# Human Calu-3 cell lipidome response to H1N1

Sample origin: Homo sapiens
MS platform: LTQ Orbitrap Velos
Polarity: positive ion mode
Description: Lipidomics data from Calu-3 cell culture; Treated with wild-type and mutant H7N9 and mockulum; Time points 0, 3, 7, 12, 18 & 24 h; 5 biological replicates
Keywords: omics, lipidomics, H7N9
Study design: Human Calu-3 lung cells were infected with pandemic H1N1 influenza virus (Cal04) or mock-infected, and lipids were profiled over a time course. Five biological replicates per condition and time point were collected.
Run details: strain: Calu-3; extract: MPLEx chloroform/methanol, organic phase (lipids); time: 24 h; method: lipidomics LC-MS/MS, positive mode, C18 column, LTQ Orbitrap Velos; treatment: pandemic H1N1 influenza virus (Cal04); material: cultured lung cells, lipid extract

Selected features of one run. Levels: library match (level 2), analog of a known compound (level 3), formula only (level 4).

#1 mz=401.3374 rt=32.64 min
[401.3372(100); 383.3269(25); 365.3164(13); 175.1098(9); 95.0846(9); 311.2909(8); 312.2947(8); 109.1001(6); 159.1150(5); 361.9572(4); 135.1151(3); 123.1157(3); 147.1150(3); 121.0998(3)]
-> The ion is C27H45O2+. Likely class: Steroids and steroid derivatives.
Fragment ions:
m/z 95.0846 C7H11+
m/z 109.1001 C8H13+
m/z 121.0998 C9H13+
m/z 123.1157 C9H15+
m/z 135.1151 C10H15+
m/z 147.1150 C11H15+
m/z 159.1150 C12H15+
m/z 175.1098 C12H15O+
m/z 311.2909 C20H39O2+ (C7H6 lost)
m/z 365.3164 C27H41+ (2 H2O lost)
m/z 383.3269 C27H43O+ (H2O lost)
m/z 401.3372 C27H45O2+ (precursor)

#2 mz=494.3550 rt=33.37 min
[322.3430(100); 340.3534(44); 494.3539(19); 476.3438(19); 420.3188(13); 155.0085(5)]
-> Lipid LPE O-20:1 (C25H52NO6P, [M+H]+); chains and positions are not fixed.
Fragment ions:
m/z 155.0085 C3H8O5P+
m/z 322.3430 C22H44N+ (C3H9O6P lost)
m/z 340.3534 C22H46NO+ (C3H7O5P lost)
m/z 420.3188 C22H47NO4P+ (C3H6O2 lost)
m/z 476.3438 C25H51NO5P+ (H2O lost)
m/z 494.3539 C25H53NO6P+ (precursor)

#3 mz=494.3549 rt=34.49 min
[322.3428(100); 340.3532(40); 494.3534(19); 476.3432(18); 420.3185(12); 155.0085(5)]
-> Lipid LPE O-20:1 (C25H52NO6P, [M+H]+); chains and positions are not fixed.
Fragment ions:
m/z 155.0085 C3H8O5P+
m/z 322.3428 C22H44N+ (C3H9O6P lost)
m/z 340.3532 C22H46NO+ (C3H7O5P lost)
m/z 420.3185 C22H47NO4P+ (C3H6O2 lost)
m/z 494.3534 C25H53NO6P+ (precursor)

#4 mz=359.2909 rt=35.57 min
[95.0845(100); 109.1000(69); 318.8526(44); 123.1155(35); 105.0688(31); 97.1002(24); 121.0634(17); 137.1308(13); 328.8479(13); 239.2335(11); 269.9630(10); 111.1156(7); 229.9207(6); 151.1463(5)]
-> The ion is C24H39O2+.
Fragment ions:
m/z 95.0845 C7H11+
m/z 97.1002 C7H13+
m/z 105.0688 C8H9+
m/z 109.1000 C8H13+
m/z 111.1156 C8H15+
m/z 121.0634 C8H9O+
m/z 123.1155 C9H15+
m/z 137.1308 C10H17+
m/z 151.1463 C11H19+
m/z 239.2335 C16H31O+ (C8H8O lost)
Possible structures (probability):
1-Phenyloctadecane-1,3-dione, CCCCCCCCCCCCCCCC(=O)CC(=O)c1ccccc1 as [M+H]+ 13%
[(2R)-2-hydroxy-2-phenylethyl] hexadecanoate, CCCCCCCCCCCCCCCC(=O)OCC(O)c1ccccc1 as [M+H-H2O]+ 4%
(4-ethenylphenyl) hexadecanoate, C=Cc1ccc(OC(=O)CCCCCCCCCCCCCCC)cc1 as [M+H]+ 3%
[(Z)-2-phenylethenyl] hexadecanoate, CCCCCCCCCCCCCCCC(=O)OC=Cc1ccccc1 as [M+H]+ (in silico) 3%
other 77%

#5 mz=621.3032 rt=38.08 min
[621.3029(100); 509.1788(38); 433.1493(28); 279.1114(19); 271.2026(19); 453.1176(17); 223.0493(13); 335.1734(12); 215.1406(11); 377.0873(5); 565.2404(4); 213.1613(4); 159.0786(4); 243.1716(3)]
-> Ion C33H51O7P2+, likely [M+H]+ of C33H50O7P2; structure open. Likely class: Benzene and substituted derivatives.
Fragment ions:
m/z 159.0786 C11H11O+
m/z 213.1613 C16H21+
m/z 215.1406 C15H19O+
m/z 223.0493 C11H12O3P+
m/z 243.1716 C17H23O+
m/z 271.2026 C19H27O+
m/z 279.1114 C15H20O3P+
m/z 335.1734 C19H28O3P+
m/z 377.0873 C15H23O7P2+
m/z 433.1493 C19H31O7P2+ (C14H20 lost)
m/z 453.1176 C21H27O7P2+ (C12H24 lost)
m/z 509.1788 C25H35O7P2+ (C8H16 lost)
m/z 565.2404 C29H43O7P2+ (C4H8 lost)
m/z 621.3029 C33H51O7P2+ (precursor)
Possible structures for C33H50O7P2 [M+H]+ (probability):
CC(C)(C)c1ccc(OP2OCC3(CO2)COP(=O)(Oc2ccc(C(C)(C)C)cc2C(C)(C)C)OC3)c(C(C)(C)C)c1 30%
CC(C)(C)c1ccc(OP2(=O)OCC3(CO2)COP(=O)(c2ccc(C(C)(C)C)cc2C(C)(C)C)OC3)c(C(C)(C)C)c1 (in silico) 4%
other 66%

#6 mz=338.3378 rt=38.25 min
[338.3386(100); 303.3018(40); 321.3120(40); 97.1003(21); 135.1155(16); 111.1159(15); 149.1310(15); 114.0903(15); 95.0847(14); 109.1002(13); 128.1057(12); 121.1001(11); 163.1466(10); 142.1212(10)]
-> Ion C22H44NO+, likely [M+H]+ of C22H43NO; structure open. Likely class: Fatty Acyls.
Fragment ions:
m/z 95.0847 C7H11+
m/z 97.1003 C7H13+
m/z 109.1002 C8H13+
m/z 111.1159 C8H15+
m/z 114.0903 C6H12NO+
m/z 121.1001 C9H13+
m/z 128.1057 C7H14NO+
m/z 135.1155 C10H15+
m/z 142.1212 C8H16NO+ (C14H28 lost)
m/z 149.1310 C11H17+ (C11H27NO lost)
m/z 163.1466 C12H19+ (C10H25NO lost)
m/z 303.3018 C22H39+ (H2O + NH3 lost)
m/z 321.3120 C22H41O+ (NH3 lost)
m/z 338.3386 C22H44NO+ (precursor)

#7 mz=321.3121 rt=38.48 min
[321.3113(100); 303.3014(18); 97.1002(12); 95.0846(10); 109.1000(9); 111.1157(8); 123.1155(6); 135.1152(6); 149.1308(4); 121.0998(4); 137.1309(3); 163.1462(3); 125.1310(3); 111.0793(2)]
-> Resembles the [M+H-H2O]+ spectrum of Lactobacillic acid (CCCCCCC1CC1CCCCCCCCCC(=O)O, m/z 279.2682); the precursor differs by +C3H6. That gives C22H41O+.
Fragment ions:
m/z 95.0846 C7H11+
m/z 97.1002 C7H13+
m/z 109.1000 C8H13+
m/z 111.0793 C7H11O+
m/z 111.1157 C8H15+
m/z 121.0998 C9H13+
m/z 123.1155 C9H15+ (C13H26O lost)
m/z 125.1310 C9H17+ (C13H24O lost)
m/z 135.1152 C10H15+ (C12H26O lost)
m/z 137.1309 C10H17+ (C12H24O lost)
m/z 149.1308 C11H17+ (C11H24O lost)
m/z 163.1462 C12H19+ (C10H22O lost)
m/z 303.3014 C22H39+ (H2O lost)
m/z 321.3113 C22H41O+ (precursor)

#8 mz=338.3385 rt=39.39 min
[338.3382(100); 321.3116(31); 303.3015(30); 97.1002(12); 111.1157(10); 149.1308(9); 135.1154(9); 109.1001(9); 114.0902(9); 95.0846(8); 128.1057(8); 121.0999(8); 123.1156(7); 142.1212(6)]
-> Ion C22H44NO+, likely [M+H]+ of C22H43NO; structure open. Likely class: Fatty Acyls.
Fragment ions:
m/z 95.0846 C7H11+
m/z 97.1002 C7H13+
m/z 109.1001 C8H13+
m/z 111.1157 C8H15+
m/z 114.0902 C6H12NO+
m/z 121.0999 C9H13+
m/z 123.1156 C9H15+
m/z 128.1057 C7H14NO+
m/z 135.1154 C10H15+
m/z 142.1212 C8H16NO+ (C14H28 lost)
m/z 149.1308 C11H17+ (C11H27NO lost)
m/z 303.3015 C22H39+ (H2O + NH3 lost)
m/z 321.3116 C22H41O+ (NH3 lost)
m/z 338.3382 C22H44NO+ (precursor)

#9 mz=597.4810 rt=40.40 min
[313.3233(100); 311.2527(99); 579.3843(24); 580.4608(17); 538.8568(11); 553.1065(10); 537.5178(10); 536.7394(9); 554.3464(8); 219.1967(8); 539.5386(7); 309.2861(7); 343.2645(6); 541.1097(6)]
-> Not annotated.

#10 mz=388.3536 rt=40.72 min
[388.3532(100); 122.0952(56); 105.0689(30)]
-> Level 2: C26H45NO | [M+H]+ | CCCCCCCCCCCCCCCCCC(=O)NCCc1ccccc1 Chain, branch and double-bond positions are not determined.
Fragment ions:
m/z 105.0689 C8H9+
m/z 122.0952 C8H12N+
m/z 388.3532 C26H46NO+ (precursor)

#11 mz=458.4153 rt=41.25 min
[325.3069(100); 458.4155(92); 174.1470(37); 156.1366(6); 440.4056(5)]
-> The ion is C27H56NO4+. Likely class: Fatty Acyls.
Fragment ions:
m/z 156.1366 C9H18NO+
m/z 174.1470 C9H20NO2+
m/z 325.3069 C21H41O2+ (C6H15NO2 lost)
m/z 440.4056 C27H54NO3+ (H2O lost)
m/z 458.4155 C27H56NO4+ (precursor)

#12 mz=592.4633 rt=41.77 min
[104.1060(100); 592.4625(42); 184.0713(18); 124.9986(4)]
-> Lipid LPC O-24:1 (C32H66NO6P, [M+H]+); chains and positions are not fixed.
Fragment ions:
m/z 104.1060 C5H14NO+
m/z 184.0713 C5H15NO4P+
m/z 592.4625 C32H67NO6P+ (precursor)
